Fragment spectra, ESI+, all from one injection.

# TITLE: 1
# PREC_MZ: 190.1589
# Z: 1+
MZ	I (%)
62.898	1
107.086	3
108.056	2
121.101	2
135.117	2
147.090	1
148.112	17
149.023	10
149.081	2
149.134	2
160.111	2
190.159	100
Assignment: The ion is C13H20N+. RT = 627 s.
Annotated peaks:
m/z 190.159 C13H20N+ (precursor)
m/z 160.111 C11H14N+
m/z 148.112 C10H14N+
m/z 135.117 C10H15+
m/z 121.101 C9H13+
m/z 107.086 C8H11+

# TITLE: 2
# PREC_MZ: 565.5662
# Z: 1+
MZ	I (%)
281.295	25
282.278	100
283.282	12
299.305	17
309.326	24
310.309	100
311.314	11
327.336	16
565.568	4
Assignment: Likely formula C36H72N2O2 ([M+H]+, ion C36H73N2O2+). Class: Fatty Acyls. RT = 228 s.
Ranked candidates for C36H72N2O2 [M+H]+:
57% N-[2-(hexadecanoylamino)ethyl]octadecanamide, CCCCCCCCCCCCCCCCCC(=O)NCCNC(=O)CCCCCCCCCCCCCCC
43% not listed
Annotated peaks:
m/z 565.568 C36H73N2O2+ (precursor)
m/z 327.336 C20H43N2O+
m/z 310.309 C20H40NO+
m/z 309.326 C20H41N2+
m/z 299.305 C18H39N2O+
m/z 282.278 C18H36NO+
m/z 281.295 C18H37N2+

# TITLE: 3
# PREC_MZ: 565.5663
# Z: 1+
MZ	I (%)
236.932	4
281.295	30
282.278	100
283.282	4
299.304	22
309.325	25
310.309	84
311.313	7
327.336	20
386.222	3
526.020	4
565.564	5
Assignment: Likely formula C36H72N2O2 ([M+H]+, ion C36H73N2O2+). Class: Fatty Acyls. RT = 248 s.
Ranked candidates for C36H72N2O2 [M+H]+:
57% N-[2-(hexadecanoylamino)ethyl]octadecanamide, CCCCCCCCCCCCCCCCCC(=O)NCCNC(=O)CCCCCCCCCCCCCCC
43% not listed
Annotated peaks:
m/z 565.564 C36H73N2O2+ (precursor)
m/z 327.336 C20H43N2O+
m/z 310.309 C20H40NO+
m/z 309.325 C20H41N2+
m/z 299.304 C18H39N2O+
m/z 282.278 C18H36NO+
m/z 281.295 C18H37N2+

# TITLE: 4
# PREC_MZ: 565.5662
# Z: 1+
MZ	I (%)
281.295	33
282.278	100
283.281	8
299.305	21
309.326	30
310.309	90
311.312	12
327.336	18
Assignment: Likely formula C36H72N2O2 ([M+H]+, ion C36H73N2O2+). Class: Fatty Acyls. RT = 238 s.
Ranked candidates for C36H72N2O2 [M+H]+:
57% N-[2-(hexadecanoylamino)ethyl]octadecanamide, CCCCCCCCCCCCCCCCCC(=O)NCCNC(=O)CCCCCCCCCCCCCCC
43% not listed
Annotated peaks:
m/z 327.336 C20H43N2O+
m/z 310.309 C20H40NO+
m/z 309.326 C20H41N2+
m/z 299.305 C18H39N2O+
m/z 282.278 C18H36NO+
m/z 281.295 C18H37N2+

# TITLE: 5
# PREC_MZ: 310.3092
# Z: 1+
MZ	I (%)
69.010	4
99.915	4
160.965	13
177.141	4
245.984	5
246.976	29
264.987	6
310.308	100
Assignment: Unassigned. RT = 217 s

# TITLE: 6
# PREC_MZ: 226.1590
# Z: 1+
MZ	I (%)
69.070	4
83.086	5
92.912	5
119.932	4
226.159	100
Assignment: The ion is C16H20N+. RT = 181 s.
Annotated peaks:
m/z 226.159 C16H20N+ (precursor)
m/z 83.086 C6H11+
m/z 69.070 C5H9+

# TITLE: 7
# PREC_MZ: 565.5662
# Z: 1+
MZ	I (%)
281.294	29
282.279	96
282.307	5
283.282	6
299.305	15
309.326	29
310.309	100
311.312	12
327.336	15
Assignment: Likely formula C36H72N2O2 ([M+H]+, ion C36H73N2O2+). Class: Fatty Acyls. RT = 258 s.
Ranked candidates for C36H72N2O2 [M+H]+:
57% N-[2-(hexadecanoylamino)ethyl]octadecanamide, CCCCCCCCCCCCCCCCCC(=O)NCCNC(=O)CCCCCCCCCCCCCCC
43% not listed
Annotated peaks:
m/z 327.336 C20H43N2O+
m/z 310.309 C20H40NO+
m/z 309.326 C20H41N2+
m/z 299.305 C18H39N2O+
m/z 282.279 C18H36NO+
m/z 281.294 C18H37N2+

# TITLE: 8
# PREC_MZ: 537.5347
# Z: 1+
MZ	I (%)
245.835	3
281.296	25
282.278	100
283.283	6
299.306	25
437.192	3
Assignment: Likely formula C34H68N2O2 ([M+H]+, ion C34H69N2O2+). Class: Fatty Acyls. RT = 287 s.
Ranked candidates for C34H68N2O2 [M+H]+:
58% N-[2-(hexadecanoylamino)ethyl]hexadecanamide, CCCCCCCCCCCCCCCC(=O)NCCNC(=O)CCCCCCCCCCCCCCC
42% not listed
Annotated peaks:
m/z 299.306 C18H39N2O+
m/z 282.278 C18H36NO+
m/z 281.296 C18H37N2+

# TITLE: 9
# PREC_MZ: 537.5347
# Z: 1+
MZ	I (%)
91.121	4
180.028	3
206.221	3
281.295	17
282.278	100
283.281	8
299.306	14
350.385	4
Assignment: Likely formula C34H68N2O2 ([M+H]+, ion C34H69N2O2+). Class: Fatty Acyls. RT = 257 s.
Ranked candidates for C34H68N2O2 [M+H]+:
58% N-[2-(hexadecanoylamino)ethyl]hexadecanamide, CCCCCCCCCCCCCCCC(=O)NCCNC(=O)CCCCCCCCCCCCCCC
42% not listed
Annotated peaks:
m/z 299.306 C18H39N2O+
m/z 282.278 C18H36NO+
m/z 281.295 C18H37N2+

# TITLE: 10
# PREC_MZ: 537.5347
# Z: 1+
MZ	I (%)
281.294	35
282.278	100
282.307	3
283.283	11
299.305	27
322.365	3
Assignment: Likely formula C34H68N2O2 ([M+H]+, ion C34H69N2O2+). Class: Fatty Acyls. RT = 184 s.
Ranked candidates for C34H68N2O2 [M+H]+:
58% N-[2-(hexadecanoylamino)ethyl]hexadecanamide, CCCCCCCCCCCCCCCC(=O)NCCNC(=O)CCCCCCCCCCCCCCC
42% not listed
Annotated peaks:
m/z 299.305 C18H39N2O+
m/z 282.278 C18H36NO+
m/z 281.294 C18H37N2+

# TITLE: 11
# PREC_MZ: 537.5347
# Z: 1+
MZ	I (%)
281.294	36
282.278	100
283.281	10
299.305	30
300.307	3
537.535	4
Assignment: Likely formula C34H68N2O2 ([M+H]+, ion C34H69N2O2+). Class: Fatty Acyls. RT = 308 s.
Ranked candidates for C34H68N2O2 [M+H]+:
58% N-[2-(hexadecanoylamino)ethyl]hexadecanamide, CCCCCCCCCCCCCCCC(=O)NCCNC(=O)CCCCCCCCCCCCCCC
42% not listed
Annotated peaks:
m/z 537.535 C34H69N2O2+ (precursor)
m/z 299.305 C18H39N2O+
m/z 282.278 C18H36NO+
m/z 281.294 C18H37N2+

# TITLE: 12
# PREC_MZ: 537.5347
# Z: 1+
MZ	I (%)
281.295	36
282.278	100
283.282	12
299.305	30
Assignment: Likely formula C34H68N2O2 ([M+H]+, ion C34H69N2O2+). Class: Fatty Acyls. RT = 318 s.
Ranked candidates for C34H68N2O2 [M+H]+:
58% N-[2-(hexadecanoylamino)ethyl]hexadecanamide, CCCCCCCCCCCCCCCC(=O)NCCNC(=O)CCCCCCCCCCCCCCC
42% not listed
Annotated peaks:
m/z 299.305 C18H39N2O+
m/z 282.278 C18H36NO+
m/z 281.295 C18H37N2+

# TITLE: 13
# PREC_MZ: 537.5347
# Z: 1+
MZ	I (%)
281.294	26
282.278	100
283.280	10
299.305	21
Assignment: Likely formula C34H68N2O2 ([M+H]+, ion C34H69N2O2+). Class: Fatty Acyls. RT = 298 s.
Ranked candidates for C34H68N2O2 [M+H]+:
58% N-[2-(hexadecanoylamino)ethyl]hexadecanamide, CCCCCCCCCCCCCCCC(=O)NCCNC(=O)CCCCCCCCCCCCCCC
42% not listed
Annotated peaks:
m/z 299.305 C18H39N2O+
m/z 282.278 C18H36NO+
m/z 281.294 C18H37N2+

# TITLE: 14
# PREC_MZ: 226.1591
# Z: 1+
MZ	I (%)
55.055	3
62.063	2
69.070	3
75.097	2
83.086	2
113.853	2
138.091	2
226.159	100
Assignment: The ion is C16H20N+. RT = 646 s.
Annotated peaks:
m/z 226.159 C16H20N+ (precursor)
m/z 83.086 C6H11+
m/z 69.070 C5H9+
m/z 55.055 C4H7+

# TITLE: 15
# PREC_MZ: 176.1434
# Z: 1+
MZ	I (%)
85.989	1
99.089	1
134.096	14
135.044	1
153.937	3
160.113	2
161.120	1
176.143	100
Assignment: The ion is C12H18N+. RT = 626 s.
Annotated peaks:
m/z 176.143 C12H18N+ (precursor)
m/z 161.120 C11H15N+•
m/z 160.113 C11H14N+
m/z 134.096 C9H12N+

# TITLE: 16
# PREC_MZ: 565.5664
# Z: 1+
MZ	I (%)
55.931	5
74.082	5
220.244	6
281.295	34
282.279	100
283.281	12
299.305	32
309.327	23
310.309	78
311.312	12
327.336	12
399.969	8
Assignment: Likely formula C36H72N2O2 ([M+H]+, ion C36H73N2O2+). Class: Fatty Acyls. RT = 279 s.
Ranked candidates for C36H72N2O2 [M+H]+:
57% N-[2-(hexadecanoylamino)ethyl]octadecanamide, CCCCCCCCCCCCCCCCCC(=O)NCCNC(=O)CCCCCCCCCCCCCCC
43% not listed
Annotated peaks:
m/z 327.336 C20H43N2O+
m/z 310.309 C20H40NO+
m/z 309.327 C20H41N2+
m/z 299.305 C18H39N2O+
m/z 282.279 C18H36NO+
m/z 281.295 C18H37N2+

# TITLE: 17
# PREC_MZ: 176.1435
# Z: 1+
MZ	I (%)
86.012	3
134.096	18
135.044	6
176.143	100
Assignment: The ion is C12H18N+. RT = 602 s.
Annotated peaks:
m/z 176.143 C12H18N+ (precursor)
m/z 134.096 C9H12N+

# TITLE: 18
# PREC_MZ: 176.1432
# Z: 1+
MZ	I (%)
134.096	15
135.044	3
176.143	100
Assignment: The ion is C12H18N+. RT = 383 s.
Annotated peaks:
m/z 176.143 C12H18N+ (precursor)
m/z 134.096 C9H12N+

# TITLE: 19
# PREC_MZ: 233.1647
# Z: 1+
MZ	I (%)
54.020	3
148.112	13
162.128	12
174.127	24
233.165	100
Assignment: The ion is C14H21N2O+. RT = 179 s.
Annotated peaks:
m/z 233.165 C14H21N2O+ (precursor)
m/z 174.127 C12H16N+
m/z 162.128 C11H16N+
m/z 148.112 C10H14N+

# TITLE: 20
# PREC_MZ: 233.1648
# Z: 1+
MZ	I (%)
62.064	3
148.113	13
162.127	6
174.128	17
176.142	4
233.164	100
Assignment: The ion is C14H21N2O+. RT = 668 s.
Annotated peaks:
m/z 233.164 C14H21N2O+ (precursor)
m/z 174.128 C12H16N+
m/z 162.127 C11H16N+
m/z 148.113 C10H14N+

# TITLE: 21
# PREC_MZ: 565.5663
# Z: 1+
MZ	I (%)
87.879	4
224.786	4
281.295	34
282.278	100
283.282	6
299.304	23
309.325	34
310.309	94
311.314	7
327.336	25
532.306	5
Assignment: Likely formula C36H72N2O2 ([M+H]+, ion C36H73N2O2+). Class: Fatty Acyls. RT = 207 s.
Ranked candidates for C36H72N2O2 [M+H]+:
57% N-[2-(hexadecanoylamino)ethyl]octadecanamide, CCCCCCCCCCCCCCCCCC(=O)NCCNC(=O)CCCCCCCCCCCCCCC
43% not listed
Annotated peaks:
m/z 327.336 C20H43N2O+
m/z 309.325 C20H41N2+
m/z 282.278 C18H36NO+
m/z 281.295 C18H37N2+

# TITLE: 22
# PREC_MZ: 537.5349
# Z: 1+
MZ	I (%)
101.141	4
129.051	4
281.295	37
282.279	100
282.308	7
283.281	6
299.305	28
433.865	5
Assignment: Likely formula C34H68N2O2 ([M+H]+, ion C34H69N2O2+). Class: Fatty Acyls. RT = 205 s.
Ranked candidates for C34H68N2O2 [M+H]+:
58% N-[2-(hexadecanoylamino)ethyl]hexadecanamide, CCCCCCCCCCCCCCCC(=O)NCCNC(=O)CCCCCCCCCCCCCCC
42% not listed
Annotated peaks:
m/z 299.305 C18H39N2O+
m/z 282.279 C18H36NO+
m/z 281.295 C18H37N2+

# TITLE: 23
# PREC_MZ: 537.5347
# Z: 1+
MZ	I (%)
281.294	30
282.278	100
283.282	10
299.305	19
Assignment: Likely formula C34H68N2O2 ([M+H]+, ion C34H69N2O2+). Class: Fatty Acyls. RT = 328 s.
Ranked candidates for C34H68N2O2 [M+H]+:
58% N-[2-(hexadecanoylamino)ethyl]hexadecanamide, CCCCCCCCCCCCCCCC(=O)NCCNC(=O)CCCCCCCCCCCCCCC
42% not listed
Annotated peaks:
m/z 299.305 C18H39N2O+
m/z 282.278 C18H36NO+
m/z 281.294 C18H37N2+

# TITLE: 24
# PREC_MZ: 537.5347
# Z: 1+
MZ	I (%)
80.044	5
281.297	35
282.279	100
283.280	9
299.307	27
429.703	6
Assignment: Likely formula C34H68N2O2 ([M+H]+, ion C34H69N2O2+). Class: Fatty Acyls. RT = 277 s.
Ranked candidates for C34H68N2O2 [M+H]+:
58% N-[2-(hexadecanoylamino)ethyl]hexadecanamide, CCCCCCCCCCCCCCCC(=O)NCCNC(=O)CCCCCCCCCCCCCCC
42% not listed
Annotated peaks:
m/z 299.307 C18H39N2O+
m/z 282.279 C18H36NO+

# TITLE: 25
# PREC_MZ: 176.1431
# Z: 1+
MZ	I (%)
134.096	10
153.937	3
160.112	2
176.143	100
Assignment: The ion is C12H18N+. RT = 371 s.
Annotated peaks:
m/z 176.143 C12H18N+ (precursor)
m/z 160.112 C11H14N+
m/z 134.096 C9H12N+

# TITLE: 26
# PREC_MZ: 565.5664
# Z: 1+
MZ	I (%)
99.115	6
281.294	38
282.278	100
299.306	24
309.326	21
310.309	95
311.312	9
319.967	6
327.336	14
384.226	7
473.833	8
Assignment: Likely formula C36H72N2O2 ([M+H]+, ion C36H73N2O2+). Class: Fatty Acyls. RT = 269 s.
Ranked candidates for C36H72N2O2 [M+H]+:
56% N-[2-(hexadecanoylamino)ethyl]octadecanamide, CCCCCCCCCCCCCCCCCC(=O)NCCNC(=O)CCCCCCCCCCCCCCC
44% not listed
Annotated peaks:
m/z 327.336 C20H43N2O+
m/z 309.326 C20H41N2+
m/z 299.306 C18H39N2O+
m/z 282.278 C18H36NO+
m/z 281.294 C18H37N2+

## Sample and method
Instrument: Q Exactive
Run type: blank
Method: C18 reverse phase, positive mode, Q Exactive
Study: CMI - SEED - Cecum Metabolomics
